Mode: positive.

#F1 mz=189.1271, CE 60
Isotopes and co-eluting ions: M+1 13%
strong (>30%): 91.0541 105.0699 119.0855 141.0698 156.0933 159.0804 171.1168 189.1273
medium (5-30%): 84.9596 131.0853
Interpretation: The ion is C13H17O+. (p = 1.00). Retention 335 s.
Fragment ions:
  91.0541 = C7H7+ (loss of C6H10O)
  105.0699 = C8H9+ (loss of C5H8O)
  119.0855 = C9H11+ (loss of C4H6O)
  131.0853 = C10H11+ (loss of C3H6O)
  141.0698 = C11H9+ (loss of C2H8O)
  156.0933 = C12H12+•
  159.0804 = C11H11O+ (loss of C2H6)
  171.1168 = C13H15+ (loss of H2O)
  189.1273 = C13H17O+ precursor

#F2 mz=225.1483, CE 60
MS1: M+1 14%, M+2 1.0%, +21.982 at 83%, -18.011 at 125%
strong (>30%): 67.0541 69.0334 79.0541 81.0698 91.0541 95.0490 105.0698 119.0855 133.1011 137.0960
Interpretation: Likely formula C13H20O3 ([M+H]+, ion C13H21O3+). (p = 0.98). Retention 335 s.
Fragment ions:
  67.0541 = C5H7+
  69.0334 = C4H5O+
  79.0541 = C6H7+
  81.0698 = C6H9+
  91.0541 = C7H7+
  95.0490 = C6H7O+
  105.0698 = C8H9+
  119.0855 = C9H11+
  133.1011 = C10H13+ (loss of C3H8O3)
  137.0960 = C9H13O+ (loss of C4H8O2)

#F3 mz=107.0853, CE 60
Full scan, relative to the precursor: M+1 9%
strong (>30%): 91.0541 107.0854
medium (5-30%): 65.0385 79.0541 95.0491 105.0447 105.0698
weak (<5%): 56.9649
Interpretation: The ion is C8H11+. (p = 1.00). Retention 337 s.
Fragment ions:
  65.0385 = C5H5+ (loss of C3H6)
  79.0541 = C6H7+ (loss of C2H4)
  91.0541 = C7H7+ (loss of CH4)
  107.0854 = C8H11+ precursor

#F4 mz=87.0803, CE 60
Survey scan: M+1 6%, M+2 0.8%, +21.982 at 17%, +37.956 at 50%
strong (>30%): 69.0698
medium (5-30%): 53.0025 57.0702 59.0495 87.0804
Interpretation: Likely formula C5H10O ([M+H]+, ion C5H11O+). (p = 0.99). Retention 338 s.
Possible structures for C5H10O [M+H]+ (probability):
  0.25 Cyclopentanol, OC1CCCC1
  0.05 2-Methyltetrahydrofuran, CC1CCCO1
  0.04 Isoprenol, C=C(C)CCO
  0.03 Tetrahydropyran, C1CCOCC1
  0.63 not listed
Fragment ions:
  57.0702 = C4H9+ (loss of CH2O)
  59.0495 = C3H7O+ (loss of C2H4)
  69.0698 = C5H9+ (loss of H2O)
  87.0804 = C5H11O+ precursor

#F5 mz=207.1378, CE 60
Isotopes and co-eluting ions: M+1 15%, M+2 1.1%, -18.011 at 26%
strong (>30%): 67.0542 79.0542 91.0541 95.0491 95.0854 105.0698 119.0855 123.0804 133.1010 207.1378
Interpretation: The ion is C13H19O2+. (p = 1.00). Retention 338 s.
Fragment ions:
  67.0542 = C5H7+
  79.0542 = C6H7+
  91.0541 = C7H7+
  95.0491 = C6H7O+
  95.0854 = C7H11+
  105.0698 = C8H9+
  119.0855 = C9H11+ (loss of C4H8O2)
  123.0804 = C8H11O+ (loss of C5H8O)
  133.1010 = C10H13+ (loss of C3H6O2)
  207.1378 = C13H19O2+ precursor

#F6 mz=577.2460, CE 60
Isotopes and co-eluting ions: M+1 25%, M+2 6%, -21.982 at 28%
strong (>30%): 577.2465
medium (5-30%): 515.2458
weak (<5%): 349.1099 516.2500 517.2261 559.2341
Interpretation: Unassigned. Retention 340 s.

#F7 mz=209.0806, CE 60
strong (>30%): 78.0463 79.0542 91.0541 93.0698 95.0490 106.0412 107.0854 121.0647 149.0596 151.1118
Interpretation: The ion is C11H13O4+. (p = 1.00). Retention 341 s.
Fragment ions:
  78.0463 = C6H6+•
  79.0542 = C6H7+
  91.0541 = C7H7+
  93.0698 = C7H9+
  95.0490 = C6H7O+
  106.0412 = C7H6O+•
  107.0854 = C8H11+
  121.0647 = C8H9O+ (loss of C3H4O3)
  149.0596 = C9H9O2+ (loss of C2H4O2)

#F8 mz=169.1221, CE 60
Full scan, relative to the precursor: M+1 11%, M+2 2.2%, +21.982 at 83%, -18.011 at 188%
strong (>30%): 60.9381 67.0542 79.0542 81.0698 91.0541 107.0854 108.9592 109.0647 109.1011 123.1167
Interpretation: The ion is C10H17O2+. (p = 1.00). Retention 342 s.
Fragment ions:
  67.0542 = C5H7+
  79.0542 = C6H7+ (loss of C4H10O2)
  81.0698 = C6H9+ (loss of C4H8O2)
  91.0541 = C7H7+ (loss of C3H10O2)
  107.0854 = C8H11+ (loss of C2H6O2)
  109.0647 = C7H9O+ (loss of C3H8O)
  109.1011 = C8H13+ (loss of C2H4O2)
  123.1167 = C9H15+ (loss of CH2O2)

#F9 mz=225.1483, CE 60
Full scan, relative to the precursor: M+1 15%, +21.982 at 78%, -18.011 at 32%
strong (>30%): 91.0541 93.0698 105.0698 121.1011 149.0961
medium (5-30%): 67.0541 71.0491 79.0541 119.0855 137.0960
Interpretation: Likely formula C13H20O3 ([M+H]+, ion C13H21O3+). (p = 0.89). Retention 347 s.
Fragment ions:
  67.0541 = C5H7+
  71.0491 = C4H7O+
  79.0541 = C6H7+
  91.0541 = C7H7+
  93.0698 = C7H9+
  105.0698 = C8H9+
  119.0855 = C9H11+
  121.1011 = C9H13+
  137.0960 = C9H13O+ (loss of C4H8O2)
  149.0961 = C10H13O+ (loss of C3H8O2)

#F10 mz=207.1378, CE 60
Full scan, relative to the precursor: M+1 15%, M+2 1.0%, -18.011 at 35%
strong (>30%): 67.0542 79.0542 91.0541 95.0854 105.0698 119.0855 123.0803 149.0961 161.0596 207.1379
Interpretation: The ion is C13H19O2+. (p = 1.00). Retention 348 s.
Fragment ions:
  67.0542 = C5H7+
  79.0542 = C6H7+
  91.0541 = C7H7+
  95.0854 = C7H11+
  105.0698 = C8H9+
  119.0855 = C9H11+ (loss of C4H8O2)
  123.0803 = C8H11O+ (loss of C5H8O)
  149.0961 = C10H13O+ (loss of C3H6O)
  207.1379 = C13H19O2+ precursor

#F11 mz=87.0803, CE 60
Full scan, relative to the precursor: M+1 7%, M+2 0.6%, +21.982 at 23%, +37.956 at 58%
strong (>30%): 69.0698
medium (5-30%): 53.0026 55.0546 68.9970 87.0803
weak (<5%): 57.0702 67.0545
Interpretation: The ion is C5H11O+. (p = 1.00). Retention 348 s.
Fragment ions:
  55.0546 = C4H7+ (loss of CH4O)
  57.0702 = C4H9+ (loss of CH2O)
  69.0698 = C5H9+ (loss of H2O)
  87.0803 = C5H11O+ precursor

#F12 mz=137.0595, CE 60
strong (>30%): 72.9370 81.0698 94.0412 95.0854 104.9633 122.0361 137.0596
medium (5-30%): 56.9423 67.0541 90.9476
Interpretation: The ion is C8H9O2+. (p = 0.91). Retention 349 s.
Fragment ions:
  67.0541 = C5H7+ (loss of C3H2O2)
  81.0698 = C6H9+ (loss of C2O2)
  94.0412 = C6H6O+•
  122.0361 = C7H6O2+•
  137.0596 = C8H9O2+ precursor

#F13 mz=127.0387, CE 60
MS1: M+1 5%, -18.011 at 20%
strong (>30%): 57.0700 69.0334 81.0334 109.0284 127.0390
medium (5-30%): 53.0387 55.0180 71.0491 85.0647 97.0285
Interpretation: The ion is C6H7O3+. Likely class: Organooxygen compounds. (p = 1.00). Retention 351 s.
Fragment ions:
  53.0387 = C4H5+ (loss of C2H2O3)
  55.0180 = C3H3O+ (loss of C3H4O2)
  69.0334 = C4H5O+ (loss of C2H2O2)
  71.0491 = C4H7O+ (loss of C2O2)
  81.0334 = C5H5O+ (loss of CH2O2)
  97.0285 = C5H5O2+ (loss of CH2O)
  109.0284 = C6H5O2+ (loss of H2O)
  127.0390 = C6H7O3+ precursor

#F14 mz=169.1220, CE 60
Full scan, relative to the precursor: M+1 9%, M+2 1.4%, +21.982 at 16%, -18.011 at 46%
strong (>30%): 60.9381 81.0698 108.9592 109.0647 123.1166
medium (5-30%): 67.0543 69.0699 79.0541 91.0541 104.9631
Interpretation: Likely formula C10H16O2 ([M+H]+, ion C10H17O2+). (p = 0.97). Retention 352 s.
Fragment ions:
  67.0543 = C5H7+
  69.0699 = C5H9+
  79.0541 = C6H7+ (loss of C4H10O2)
  81.0698 = C6H9+ (loss of C4H8O2)
  91.0541 = C7H7+ (loss of C3H10O2)
  109.0647 = C7H9O+ (loss of C3H8O)
  123.1166 = C9H15+ (loss of CH2O2)

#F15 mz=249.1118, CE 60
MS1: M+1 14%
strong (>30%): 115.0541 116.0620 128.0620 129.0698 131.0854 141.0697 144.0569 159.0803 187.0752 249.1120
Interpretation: The ion is C14H17O4+. (p = 1.00). Retention 352 s.
Fragment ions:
  115.0541 = C9H7+
  116.0620 = C9H8+•
  128.0620 = C10H8+•
  129.0698 = C10H9+
  131.0854 = C10H11+
  141.0697 = C11H9+
  144.0569 = C10H8O+•
  159.0803 = C11H11O+ (loss of C3H6O3)
  187.0752 = C12H11O2+ (loss of C2H6O2)
  249.1120 = C14H17O4+ precursor

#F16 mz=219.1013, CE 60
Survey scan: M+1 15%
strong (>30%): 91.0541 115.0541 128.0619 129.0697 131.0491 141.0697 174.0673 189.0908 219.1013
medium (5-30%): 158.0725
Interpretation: The ion is C13H15O3+. (p = 1.00). Retention 355 s.
Fragment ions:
  91.0541 = C7H7+
  115.0541 = C9H7+
  128.0619 = C10H8+•
  129.0697 = C10H9+ (loss of C3H6O3)
  131.0491 = C9H7O+ (loss of C4H8O2)
  141.0697 = C11H9+ (loss of C2H6O3)
  158.0725 = C11H10O+•
  174.0673 = C11H10O2+•
  189.0908 = C12H13O2+ (loss of CH2O)
  219.1013 = C13H15O3+ precursor

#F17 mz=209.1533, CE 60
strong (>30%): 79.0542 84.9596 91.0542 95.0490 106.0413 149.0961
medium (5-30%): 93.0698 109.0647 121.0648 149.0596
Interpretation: The ion is C13H21O2+. (p = 1.00). Retention 357 s.
Fragment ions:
  79.0542 = C6H7+
  91.0542 = C7H7+
  93.0698 = C7H9+
  95.0490 = C6H7O+
  106.0413 = C7H6O+•
  109.0647 = C7H9O+
  121.0648 = C8H9O+ (loss of C5H12O)
  149.0961 = C10H13O+ (loss of C3H8O)

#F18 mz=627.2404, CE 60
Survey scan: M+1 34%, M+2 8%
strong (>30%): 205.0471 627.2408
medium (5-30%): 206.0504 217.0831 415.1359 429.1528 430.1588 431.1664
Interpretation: Likely formula C31H40O12 ([M+Na]+, ion C31H40NaO12+). Likely class: Dibenzylbutane lignans. (p = 0.98). Retention 358 s.
Possible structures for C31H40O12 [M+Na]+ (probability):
  0.16 COc1cc(C(O)C(CO)Oc2c(OC)cc(C(O)C(CO)Oc3ccc(CCCO)cc3OC)cc2OC)ccc1O (in silico)
  0.15 COc1cc(C(O)C(CO)Oc2ccc(C(O)C(CO)Oc3c(OC)cc(CCCO)cc3OC)cc2OC)ccc1O
  0.69 not listed
Fragment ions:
  205.0471 = C9H10NaO4+
  217.0831 = C11H14NaO3+
  415.1359 = C20H24NaO8+
  431.1664 = C21H28NaO8+
  627.2408 = C31H40NaO12+ precursor

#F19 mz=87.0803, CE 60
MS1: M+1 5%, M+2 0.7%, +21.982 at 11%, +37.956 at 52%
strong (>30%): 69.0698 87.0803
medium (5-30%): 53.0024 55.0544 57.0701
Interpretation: Likely formula C5H10O ([M+H]+, ion C5H11O+). (p = 0.99). Retention 358 s.
Possible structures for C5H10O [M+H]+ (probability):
  0.25 Cyclopentanol, OC1CCCC1
  0.05 2-Methyltetrahydrofuran, CC1CCCO1
  0.04 Isoprenol, C=C(C)CCO
  0.03 Tetrahydropyran, C1CCOCC1
  0.63 not listed
Fragment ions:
  55.0544 = C4H7+ (loss of CH4O)
  57.0701 = C4H9+ (loss of CH2O)
  69.0698 = C5H9+ (loss of H2O)
  87.0803 = C5H11O+ precursor

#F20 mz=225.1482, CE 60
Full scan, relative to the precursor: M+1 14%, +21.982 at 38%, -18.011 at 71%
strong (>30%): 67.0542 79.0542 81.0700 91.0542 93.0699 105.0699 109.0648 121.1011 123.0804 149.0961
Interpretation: Likely formula C13H20O3 ([M+H]+, ion C13H21O3+). (p = 0.86). Retention 359 s.
Fragment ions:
  67.0542 = C5H7+
  79.0542 = C6H7+
  81.0700 = C6H9+
  91.0542 = C7H7+
  93.0699 = C7H9+
  105.0699 = C8H9+
  109.0648 = C7H9O+
  121.1011 = C9H13+
  123.0804 = C8H11O+
  149.0961 = C10H13O+ (loss of C3H8O2)

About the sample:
Species: Quercus ilex
Mass spectrometer: Thermo Q Exactive Orbitrap
This injection: time: day 12; material: leaf; treatment: combined stress (P. cinnamomi inoculation plus drought); method: positive mode; chromatography: Reversed phase; ACQUITY UPLC BEH C18 (100 x 2.1mm,1.7um)
Title: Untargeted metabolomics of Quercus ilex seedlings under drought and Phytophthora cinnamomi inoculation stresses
